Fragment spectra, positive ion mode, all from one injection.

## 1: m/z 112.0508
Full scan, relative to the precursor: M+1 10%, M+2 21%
vs (>50%): 112.051 [C4H6N3O+ precursor]
s (15-50%): 95.024 [C4H3N2O+ loss of NH3]
m (4-15%): 69.045 [C3H5N2+ loss of HNCO]; 95.060
w (<4%): 70.065; 94.040 [C4H4N3+ loss of H2O]
Interpretation: C4H6N3O+; most likely C4H5N3O as [M+H]+. No structure assigned. Class: Diazines. Confidence 1.00. Eluted at 6.3 min. CE 40.
Possible structures for C4H5N3O [M+H]+ (probability): Cytosine, N=c1ccnc(O)[nH]1 0.28; other 0.72

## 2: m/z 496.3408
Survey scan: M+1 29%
vs (>50%): 104.107 [C5H14NO+]; 184.074 [C5H15NO4P+]; 496.341 [C24H51NO7P+ precursor]
s (15-50%): 86.097 [C5H12N+]
m (4-15%): 60.081 [C3H10N+]; 125.000 [C2H6O4P+]; 478.329 [C24H49NO6P+ loss of H2O]
Interpretation: LPC 16:0, C24H50NO7P, [M+H]+; lysophosphatidylcholine by its class-specific fragments. Eluted at 6.2 min. CE 40.

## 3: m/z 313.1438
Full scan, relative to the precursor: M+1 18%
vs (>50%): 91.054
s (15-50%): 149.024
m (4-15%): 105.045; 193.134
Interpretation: Unassigned. Eluted at 6.2 min. CE 40.

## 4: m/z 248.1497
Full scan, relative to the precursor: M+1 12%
vs (>50%): 85.029 [C4H5O2+ loss of C7H17NO3]; 86.032; 161.097
m (4-15%): 59.049 [C3H7O+ loss of C8H15NO4]; 60.081 [C3H10N+ loss of C8H12O5]; 103.039 [C4H7O3+ loss of C7H15NO2]; 104.043; 118.078; 133.065 [C9H9O+ loss of C2H13NO4]; 150.069; 160.125; 176.120; 190.080
Interpretation: [M+H]+ of CAR 4:0;O, C11H21NO5 (rule-based lipid annotation). Eluted at 6.3 min. CE 40.

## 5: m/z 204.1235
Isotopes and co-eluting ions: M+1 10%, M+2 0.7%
vs (>50%): 85.029 [C4H5O2+ loss of C5H13NO2]
s (15-50%): 204.124 [C9H18NO4+ precursor]
m (4-15%): 60.081 [C3H10N+ loss of C6H8O4]; 145.050 [C6H9O4+ loss of C3H9N]
Interpretation: Ion formula C9H18NO4+; adduct and structure open. Class: Carboxylic acids and derivatives. Confidence 1.00. Eluted at 6.2 min. CE 40.

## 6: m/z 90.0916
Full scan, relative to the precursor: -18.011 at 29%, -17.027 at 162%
vs (>50%): 72.081 [C4H10N+ loss of H2O]; 90.092 [C4H12NO+ precursor]
m (4-15%): 70.065; 80.919
Interpretation: Ion formula C4H12NO+; adduct and structure open. May be an in-source fragment. Confidence 1.00. Eluted at 6.3 min. CE 40.

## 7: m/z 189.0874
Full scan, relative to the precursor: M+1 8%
vs (>50%): 130.050 [C5H8NO3+ loss of C2H5NO]
s (15-50%): 84.045 [C4H6NO+ loss of C3H7NO3]
m (4-15%): 116.071; 147.077 [C5H11N2O3+ loss of C2H2O]; 172.061 [C7H10NO4+ loss of NH3]
Interpretation: Putatively Aceglutamide (C7H12N2O4, [M+H]+): CC(=O)NC(CCC(N)=O)C(=O)O. Class: Organic acids and derivatives / Carboxylic acids and derivatives. Eluted at 6.3 min. CE 40.

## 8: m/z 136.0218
vs (>50%): 136.022 [C7H6NS+ precursor]
m (4-15%): 109.011 [C6H5S+ loss of HCN]
w (<4%): 110.035; 119.035
Interpretation: Ion formula C7H6NS+; adduct and structure open. Confidence 0.98. Eluted at 6.3 min. CE 40.

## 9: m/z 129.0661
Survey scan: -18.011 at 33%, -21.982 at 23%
vs (>50%): 84.045 [C4H6NO+ loss of CH3NO]; 84.081; 129.066 [C5H9N2O2+ precursor]
s (15-50%): 69.034 [C4H5O+ loss of CH4N2O]; 83.060 [C4H7N2+ loss of CH2O2]; 86.060 [C4H8NO+ loss of HNCO]; 111.081
m (4-15%): 58.065 [C3H8N+ loss of C2HNO2]; 100.093
Interpretation: Ion formula C5H9N2O2+; adduct and structure open. Confidence 1.00. Eluted at 6.3 min. CE 40.
Possible structures for C5H10N2O3 [M+H-H2O]+ (probability): Glutamine, NC(=O)CCC(N)C(=O)O 0.30; other 0.70

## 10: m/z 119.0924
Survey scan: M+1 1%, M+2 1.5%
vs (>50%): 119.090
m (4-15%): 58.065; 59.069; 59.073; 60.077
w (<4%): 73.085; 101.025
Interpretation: No annotation. Eluted at 6.2 min. CE 40.

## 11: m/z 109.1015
vs (>50%): 67.054 [C5H7+ loss of C3H6]; 109.101 [C8H13+ precursor]
s (15-50%): 81.070 [C6H9+ loss of C2H4]
m (4-15%): 55.055 [C4H7+ loss of C4H6]; 94.042; 103.131
Interpretation: Ion formula C8H13+; adduct and structure open. Confidence 0.99. Eluted at 6.2 min. CE 40.
Possible structures for C8H14O [M+H-H2O]+ (probability): sulcatone, CC(=O)CCC=C(C)C 0.10; other 0.90

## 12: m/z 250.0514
vs (>50%): 250.051 [C7H17KNO4S+ precursor]
s (15-50%): 85.028 [C4H5O2+ loss of C3H12KNO2S]; 160.967 [C3H6KO3S+ loss of C4H11NO]
m (4-15%): 136.064; 162.099; 232.075
w (<4%): 55.918
Interpretation: Ion formula C7H17KNO4S+; adduct and structure open. Another ion of the same compound would help confirm this. Confidence 0.93. Eluted at 6.3 min. CE 40.

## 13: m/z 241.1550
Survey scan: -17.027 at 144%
vs (>50%): 241.155 [C12H21N2O3+ precursor]
s (15-50%): 171.113 [C8H15N2O2+ loss of C4H6O]
m (4-15%): 58.065 [C3H8N+ loss of C9H13NO3]; 84.081 [C5H10N+ loss of C7H11NO3]; 125.108 [C7H13N2+ loss of C5H8O3]
w (<4%): 70.065 [C4H8N+ loss of C8H13NO3]; 71.049 [C4H7O+ loss of C8H14N2O2]; 98.096 [C6H12N+ loss of C6H9NO3]; 126.092 [C7H12NO+ loss of C5H9NO2]; 128.107 [C7H14NO+ loss of C5H7NO2]; 172.097 [C8H14NO3+ loss of C4H7N]; 196.098 [C10H14NO3+ loss of C2H7N]
Interpretation: Tentative composition C12H21N2O3+. Confidence 0.78. Eluted at 6.2 min. CE 40.

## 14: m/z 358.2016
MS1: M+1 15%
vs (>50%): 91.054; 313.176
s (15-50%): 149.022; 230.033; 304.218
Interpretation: Not annotated. Eluted at 6.3 min. CE 40.

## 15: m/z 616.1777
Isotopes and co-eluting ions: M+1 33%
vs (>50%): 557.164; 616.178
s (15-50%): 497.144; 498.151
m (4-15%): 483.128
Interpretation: Unknown. Eluted at 6.3 min. CE 40.

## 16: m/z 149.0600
vs (>50%): 121.029 [C7H5O2+ loss of C2H4]
s (15-50%): 65.039 [C5H5+ loss of C4H4O2]; 93.034 [C6H5O+ loss of C3H4O]; 121.040
m (4-15%): 105.034 [C7H5O+ loss of C2H4O]; 111.044 [C6H7O2+ loss of C3H2]; 149.060 [C9H9O2+ precursor]
Interpretation: Ion formula C9H9O2+; adduct and structure open. Confidence 1.00. Eluted at 6.3 min. CE 40.
Possible structures for C9H10O3 [M+H-H2O]+ (probability): Ethyl salicylate, CCOC(=O)c1ccccc1O 0.20; 2-Ethoxybenzoic acid, CCOc1ccccc1C(=O)O 0.03; other 0.77

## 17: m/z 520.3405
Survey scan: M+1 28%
vs (>50%): 104.107 [C5H14NO+]; 184.074 [C5H15NO4P+]
s (15-50%): 86.097 [C5H12N+]; 125.000 [C2H6O4P+]; 520.339 [C26H51NO7P+ precursor]
m (4-15%): 60.081 [C3H10N+]; 116.926; 224.101
Interpretation: Level 3: LPC 18:2 | C26H50NO7P | [M+H]+. Eluted at 6.2 min. CE 40.

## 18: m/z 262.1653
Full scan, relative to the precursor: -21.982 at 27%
vs (>50%): 85.029 [C4H5O2+ loss of C8H19NO3]; 262.168 [C12H24NO5+ precursor]
m (4-15%): 59.049 [C3H7O+]; 60.081 [C3H10N+]; 91.054 [C7H7+ loss of C5H17NO5]; 101.060 [C5H9O2+ loss of C7H15NO3]; 145.050 [C6H9O4+ loss of C6H15NO]; 216.139; 230.014; 244.133
Interpretation: Level 3: CAR 5:0;O | C12H23NO5 | [M+H]+. Eluted at 6.3 min. CE 40.

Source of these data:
Mass spectrometer: Thermo Q Exactive HF-X Orbitrap
Sample metadata: method: positive ion data-dependent MS/MS; run type: pooled QC; material: Blood (serum); chromatography: HILIC; SeQuant ZIC- pHILIC (150 x 2.1mm,5um)
Title: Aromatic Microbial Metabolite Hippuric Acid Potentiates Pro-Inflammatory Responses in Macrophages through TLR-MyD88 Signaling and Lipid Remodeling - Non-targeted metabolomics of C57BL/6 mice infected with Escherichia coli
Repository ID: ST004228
